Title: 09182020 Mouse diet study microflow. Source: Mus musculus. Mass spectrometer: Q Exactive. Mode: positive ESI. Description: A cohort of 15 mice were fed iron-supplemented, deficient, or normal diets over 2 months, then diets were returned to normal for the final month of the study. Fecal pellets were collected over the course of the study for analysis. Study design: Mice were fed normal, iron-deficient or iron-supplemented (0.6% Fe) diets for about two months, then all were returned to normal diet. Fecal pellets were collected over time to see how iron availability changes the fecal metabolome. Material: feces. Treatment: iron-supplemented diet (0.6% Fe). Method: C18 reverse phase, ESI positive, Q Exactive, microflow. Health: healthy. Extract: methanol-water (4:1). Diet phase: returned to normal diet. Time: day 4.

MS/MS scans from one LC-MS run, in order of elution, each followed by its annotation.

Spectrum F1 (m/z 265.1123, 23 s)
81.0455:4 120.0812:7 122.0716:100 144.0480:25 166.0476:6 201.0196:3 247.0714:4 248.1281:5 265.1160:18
Composition C12H17N4OS+; not identified further. Likely class: Diazines.
Peak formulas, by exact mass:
  120.0812: C8H10N+ (C4H7N3OS lost)
  122.0716: C6H8N3+ (C6H9NOS lost)
  144.0480: C6H10NOS+ (C6H7N3 lost)

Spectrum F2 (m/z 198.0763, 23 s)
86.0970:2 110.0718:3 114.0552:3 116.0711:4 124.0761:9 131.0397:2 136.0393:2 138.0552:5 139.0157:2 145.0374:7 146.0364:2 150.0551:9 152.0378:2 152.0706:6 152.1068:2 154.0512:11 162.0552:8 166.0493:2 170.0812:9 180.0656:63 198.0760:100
Composition C9H12NO4+; not identified further.
Peak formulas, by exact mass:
  114.0552: C5H8NO2+ (C4H4O2 lost)
  116.0711: C5H10NO2+ (C4H2O2 lost)
  124.0761: C7H10NO+ (C2H2O3 lost)
  138.0552: C7H8NO2+ (C2H4O2 lost)
  150.0551: C8H8NO2+ (CH4O2 lost)
  152.0706: C8H10NO2+ (CH2O2 lost)
  154.0512: C7H8NO3+ (C2H4O lost)
  162.0552: C9H8NO2+ (2 H2O lost)
  170.0812: C8H12NO3+ (CO lost)
  180.0656: C9H10NO3+ (H2O lost)
  198.0760: C9H12NO4+ precursor

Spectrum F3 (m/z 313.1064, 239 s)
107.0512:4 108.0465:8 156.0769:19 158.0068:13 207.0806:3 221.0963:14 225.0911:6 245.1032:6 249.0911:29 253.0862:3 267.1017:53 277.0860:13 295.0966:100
Best ion formula, uncertain: C18H17O5+.
Peak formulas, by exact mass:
  221.0963: C16H13O+ (C2H4O4 lost)
  225.0911: C15H13O2+ (C3H4O3 lost)
  249.0911: C17H13O2+ (CH2O2 + H2O lost)
  267.1017: C17H15O3+ (CH2O2 lost)
  277.0860: C18H13O3+ (2 H2O lost)
  295.0966: C18H15O4+ (H2O lost)

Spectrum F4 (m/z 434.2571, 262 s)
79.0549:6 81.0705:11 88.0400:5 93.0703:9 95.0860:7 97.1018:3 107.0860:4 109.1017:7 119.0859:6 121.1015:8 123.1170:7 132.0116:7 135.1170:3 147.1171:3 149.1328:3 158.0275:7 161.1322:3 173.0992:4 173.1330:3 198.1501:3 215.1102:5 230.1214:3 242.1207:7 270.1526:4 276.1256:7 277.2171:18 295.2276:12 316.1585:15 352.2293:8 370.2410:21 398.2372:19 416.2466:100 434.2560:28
C21H40NO6S+; most likely C21H39NO6S as [M+H]+. No structure assigned.
Peak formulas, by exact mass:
  79.0549: C6H7+
  81.0705: C6H9+
  88.0400: C3H6NO2+
  93.0703: C7H9+
  95.0860: C7H11+
  109.1017: C8H13+
  119.0859: C9H11+
  123.1170: C9H15+
  132.0116: C4H6NO2S+
  158.0275: C6H8NO2S+
  215.1102: C11H19O2S+
  242.1207: C12H20NO2S+ (C9H20O4 lost)
  270.1526: C14H24NO2S+ (C7H16O4 lost)
  277.2171: C18H29O2+ (C3H11NO4S lost)
  295.2276: C18H31O3+ (C3H9NO3S lost)
  316.1585: C15H26NO4S+ (C6H14O2 lost)
  370.2410: C20H36NO3S+ (CH2O2 + H2O lost)
  398.2372: C21H36NO4S+ (2 H2O lost)
  416.2466: C21H38NO5S+ (H2O lost)
  434.2560: C21H40NO6S+ precursor

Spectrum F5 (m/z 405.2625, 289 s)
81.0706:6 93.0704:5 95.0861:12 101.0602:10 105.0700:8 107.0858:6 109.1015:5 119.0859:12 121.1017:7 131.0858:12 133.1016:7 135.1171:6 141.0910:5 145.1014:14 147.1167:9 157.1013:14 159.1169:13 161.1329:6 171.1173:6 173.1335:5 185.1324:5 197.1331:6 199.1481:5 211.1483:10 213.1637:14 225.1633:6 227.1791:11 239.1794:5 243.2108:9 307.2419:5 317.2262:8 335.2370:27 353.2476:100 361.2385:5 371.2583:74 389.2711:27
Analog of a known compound (CC(CCC(=O)OCC#CCO)C1CCC2C3C(O)CC4CC(O)CCC4(C)C3CC(=O)C12C); mass difference -70.0419, -C4H6O. That gives C24H36O5 ([M+H]+). The formula is firmer than the structure.
Peak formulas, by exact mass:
  93.0704: C7H9+
  95.0861: C7H11+
  105.0700: C8H9+
  107.0858: C8H11+
  109.1015: C8H13+
  119.0859: C9H11+
  131.0858: C10H11+
  133.1016: C10H13+
  145.1014: C11H13+
  147.1167: C11H15+
  157.1013: C12H13+
  159.1169: C12H15+
  161.1329: C12H17+
  171.1173: C13H15+
  173.1335: C13H17+
  185.1324: C14H17+
  197.1331: C15H17+
  199.1481: C15H19+
  211.1483: C16H19+ (C8H18O5 lost)
  213.1637: C16H21+ (C8H16O5 lost)
  307.2419: C23H31+ (CH6O5 lost)

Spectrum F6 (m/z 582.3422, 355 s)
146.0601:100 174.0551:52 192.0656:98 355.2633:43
C34H48NO7+; most likely C34H47NO7 as [M+H]+. No structure assigned. Likely class: Steroids and steroid derivatives.
Ranked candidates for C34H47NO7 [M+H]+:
  17% CC(CCC(=O)O)C1CCC2C3C(O)CC4CC(OC(=O)CC5C(=O)Nc6ccccc65)CCC4(C)C3CC(O)C12C (in silico)
  83% not listed
Peak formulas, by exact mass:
  146.0601: C9H8NO+
  174.0551: C10H8NO2+
  192.0656: C10H10NO3+
  355.2633: C24H35O2+

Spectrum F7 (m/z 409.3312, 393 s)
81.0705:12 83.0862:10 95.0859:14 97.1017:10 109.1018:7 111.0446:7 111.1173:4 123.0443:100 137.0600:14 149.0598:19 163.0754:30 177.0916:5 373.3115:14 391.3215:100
C25H45O4+; most likely C25H44O4 as [M+H]+. No structure assigned. Likely class: Fatty Acyls.
Peak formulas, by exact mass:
  81.0705: C6H9+
  83.0862: C6H11+
  95.0859: C7H11+
  97.1017: C7H13+
  109.1018: C8H13+
  111.0446: C6H7O2+
  123.0443: C7H7O2+
  137.0600: C8H9O2+
  149.0598: C9H9O2+
  163.0754: C10H11O2+
  177.0916: C11H13O2+
  373.3115: C25H41O2+ (2 H2O lost)
  391.3215: C25H43O3+ (H2O lost)

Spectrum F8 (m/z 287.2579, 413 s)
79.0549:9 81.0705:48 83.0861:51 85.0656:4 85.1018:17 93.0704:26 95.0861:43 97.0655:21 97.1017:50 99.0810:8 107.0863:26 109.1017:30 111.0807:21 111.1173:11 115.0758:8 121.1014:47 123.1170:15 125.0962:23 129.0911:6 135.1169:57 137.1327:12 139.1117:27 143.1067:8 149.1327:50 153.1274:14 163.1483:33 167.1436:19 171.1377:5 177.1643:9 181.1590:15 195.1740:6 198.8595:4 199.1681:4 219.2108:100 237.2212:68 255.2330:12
C17H35O3+; most likely C17H34O3 as [M+H]+. No structure assigned. Likely class: Fatty Acyls.
Peak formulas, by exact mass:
  79.0549: C6H7+
  81.0705: C6H9+
  83.0861: C6H11+
  85.0656: C5H9O+
  85.1018: C6H13+
  93.0704: C7H9+ (C10H26O3 lost)
  95.0861: C7H11+ (C10H24O3 lost)
  97.0655: C6H9O+ (C11H26O2 lost)
  97.1017: C7H13+ (C10H22O3 lost)
  99.0810: C6H11O+ (C11H24O2 lost)
  107.0863: C8H11+ (C9H24O3 lost)
  109.1017: C8H13+ (C9H22O3 lost)
  111.0807: C7H11O+ (C10H24O2 lost)
  111.1173: C8H15+ (C9H20O3 lost)
  115.0758: C6H11O2+ (C11H24O lost)
  123.1170: C9H15+ (C8H20O3 lost)
  125.0962: C8H13O+ (C9H22O2 lost)
  129.0911: C7H13O2+ (C10H22O lost)
  137.1327: C10H17+ (C7H18O3 lost)
  139.1117: C9H15O+ (C8H20O2 lost)
  143.1067: C8H15O2+ (C9H20O lost)
  149.1327: C11H17+ (C6H18O3 lost)
  153.1274: C10H17O+ (C7H18O2 lost)
  171.1377: C10H19O2+ (C7H16O lost)
  219.2108: C16H27+ (CH8O3 lost)
  237.2212: C16H29O+ (CH6O2 lost)
  255.2330: C16H31O2+ (CH4O lost)

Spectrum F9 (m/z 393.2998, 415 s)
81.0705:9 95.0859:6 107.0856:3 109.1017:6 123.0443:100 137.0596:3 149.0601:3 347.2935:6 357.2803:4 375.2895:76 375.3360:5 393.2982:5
C24H41O4+; most likely C24H40O4 as [M+H]+. No structure assigned.
Ranked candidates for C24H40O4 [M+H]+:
  7% O=C(O)CCCCCCCCCCCCCCCCCc1cc(O)cc(O)c1 (in silico)
  6% Dihydromerulinic acid A, CCCCCCCCCCCCCCCCCc1cc(O)cc(O)c1C(=O)O
  3% 18-(2,6-dihydroxyphenyl)octadecanoic acid, O=C(O)CCCCCCCCCCCCCCCCCc1c(O)cccc1O
  84% not listed
Peak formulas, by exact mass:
  81.0705: C6H9+
  95.0859: C7H11+
  109.1017: C8H13+
  123.0443: C7H7O2+
  375.2895: C24H39O3+ (H2O lost)
  393.2982: C24H41O4+ precursor

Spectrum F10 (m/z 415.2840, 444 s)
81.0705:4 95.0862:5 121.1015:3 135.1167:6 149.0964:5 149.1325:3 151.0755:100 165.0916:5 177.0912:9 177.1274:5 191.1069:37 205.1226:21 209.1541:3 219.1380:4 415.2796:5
Composition C26H39O4+; not identified further. Likely class: Prenol lipids.
Peak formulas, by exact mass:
  81.0705: C6H9+
  95.0862: C7H11+
  149.0964: C10H13O+
  151.0755: C9H11O2+
  165.0916: C10H13O2+
  177.0912: C11H13O2+
  177.1274: C12H17O+
  191.1069: C12H15O2+
  205.1226: C13H17O2+

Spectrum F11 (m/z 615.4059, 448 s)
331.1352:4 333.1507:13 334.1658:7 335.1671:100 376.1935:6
No annotation.

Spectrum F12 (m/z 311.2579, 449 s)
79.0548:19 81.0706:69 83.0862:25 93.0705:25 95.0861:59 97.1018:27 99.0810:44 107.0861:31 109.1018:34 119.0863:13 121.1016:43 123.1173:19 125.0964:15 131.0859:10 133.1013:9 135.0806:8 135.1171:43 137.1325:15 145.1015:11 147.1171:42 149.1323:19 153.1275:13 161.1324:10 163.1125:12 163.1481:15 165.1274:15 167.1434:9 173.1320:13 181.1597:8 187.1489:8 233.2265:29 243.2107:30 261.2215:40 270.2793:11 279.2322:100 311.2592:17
Composition C19H35O3+; not identified further. Likely class: Fatty Acyls.
Peak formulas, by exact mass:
  79.0548: C6H7+
  81.0706: C6H9+
  83.0862: C6H11+
  93.0705: C7H9+
  95.0861: C7H11+
  97.1018: C7H13+
  99.0810: C6H11O+
  107.0861: C8H11+
  109.1018: C8H13+
  119.0863: C9H11+ (C10H24O3 lost)
  123.1173: C9H15+ (C10H20O3 lost)
  125.0964: C8H13O+ (C11H22O2 lost)
  131.0859: C10H11+ (C9H24O3 lost)
  133.1013: C10H13+ (C9H22O3 lost)
  135.0806: C9H11O+ (C10H24O2 lost)
  137.1325: C10H17+ (C9H18O3 lost)
  145.1015: C11H13+ (C8H22O3 lost)
  147.1171: C11H15+ (C8H20O3 lost)
  149.1323: C11H17+ (C8H18O3 lost)
  153.1275: C10H17O+ (C9H18O2 lost)
  161.1324: C12H17+ (C7H18O3 lost)
  163.1125: C11H15O+ (C8H20O2 lost)
  163.1481: C12H19+ (C7H16O3 lost)
  165.1274: C11H17O+ (C8H18O2 lost)
  167.1434: C11H19O+ (C8H16O2 lost)
  181.1597: C12H21O+ (C7H14O2 lost)
  233.2265: C17H29+ (C2H6O3 lost)
  243.2107: C18H27+ (CH8O3 lost)
  261.2215: C18H29O+ (CH6O2 lost)
  279.2322: C18H31O2+ (CH4O lost)
  311.2592: C19H35O3+ precursor

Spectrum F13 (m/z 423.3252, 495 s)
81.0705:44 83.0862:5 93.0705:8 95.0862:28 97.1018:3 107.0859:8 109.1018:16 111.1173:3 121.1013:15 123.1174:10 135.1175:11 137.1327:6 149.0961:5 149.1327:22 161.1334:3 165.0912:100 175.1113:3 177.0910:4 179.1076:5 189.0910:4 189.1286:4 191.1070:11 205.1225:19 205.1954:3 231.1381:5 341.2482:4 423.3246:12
Composition C29H43O2+; not identified further. Likely class: Prenol lipids.
Ranked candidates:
  30% Vatiquinone, CC(C)=CCCC(C)=CCCC(C)=CCCC(C)(O)CCC1=C(C)C(=O)C(C)=C(C)C1=O as [M+H-H2O]+
  10% CC(C)=CCCC(C)=CC=CC(C)=CCCC1(C)CCc2c(C)c(O)c(C)c(C)c2O1 as [M+H]+
  60% not listed
Peak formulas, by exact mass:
  81.0705: C6H9+
  83.0862: C6H11+
  93.0705: C7H9+
  95.0862: C7H11+
  107.0859: C8H11+
  109.1018: C8H13+
  123.1174: C9H15+
  137.1327: C10H17+
  149.0961: C10H13O+
  149.1327: C11H17+
  165.0912: C10H13O2+
  179.1076: C11H15O2+
  191.1070: C12H15O2+
  205.1225: C13H17O2+
  231.1381: C15H19O2+ (C14H24 lost)
  423.3246: C29H43O2+ precursor

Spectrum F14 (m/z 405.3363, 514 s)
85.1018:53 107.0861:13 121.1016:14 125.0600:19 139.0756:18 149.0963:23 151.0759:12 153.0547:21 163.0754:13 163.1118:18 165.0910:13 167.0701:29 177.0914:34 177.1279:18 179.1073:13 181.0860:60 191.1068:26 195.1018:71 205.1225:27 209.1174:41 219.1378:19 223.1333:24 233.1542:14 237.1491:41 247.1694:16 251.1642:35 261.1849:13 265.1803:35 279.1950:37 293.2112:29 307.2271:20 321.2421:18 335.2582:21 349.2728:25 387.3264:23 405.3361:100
Best ion formula, uncertain: C26H45O3+.
Peak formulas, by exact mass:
  85.1018: C6H13+
  107.0861: C8H11+
  125.0600: C7H9O2+
  139.0756: C8H11O2+
  149.0963: C10H13O+
  151.0759: C9H11O2+
  153.0547: C8H9O3+
  163.0754: C10H11O2+
  163.1118: C11H15O+
  165.0910: C10H13O2+
  167.0701: C9H11O3+
  177.0914: C11H13O2+
  177.1279: C12H17O+
  179.1073: C11H15O2+
  181.0860: C10H13O3+
  191.1068: C12H15O2+
  195.1018: C11H15O3+
  205.1225: C13H17O2+
  209.1174: C12H17O3+ (C14H28 lost)
  219.1378: C14H19O2+ (C12H26O lost)
  223.1333: C13H19O3+ (C13H26 lost)
  233.1542: C15H21O2+ (C11H24O lost)
  237.1491: C14H21O3+ (C12H24 lost)
  247.1694: C16H23O2+ (C10H22O lost)
  251.1642: C15H23O3+ (C11H22 lost)
  261.1849: C17H25O2+ (C9H20O lost)
  265.1803: C16H25O3+ (C10H20 lost)
  293.2112: C18H29O3+ (C8H16 lost)
  307.2271: C19H31O3+ (C7H14 lost)
  335.2582: C21H35O3+ (C5H10 lost)
  387.3264: C26H43O2+ (H2O lost)
  405.3361: C26H45O3+ precursor
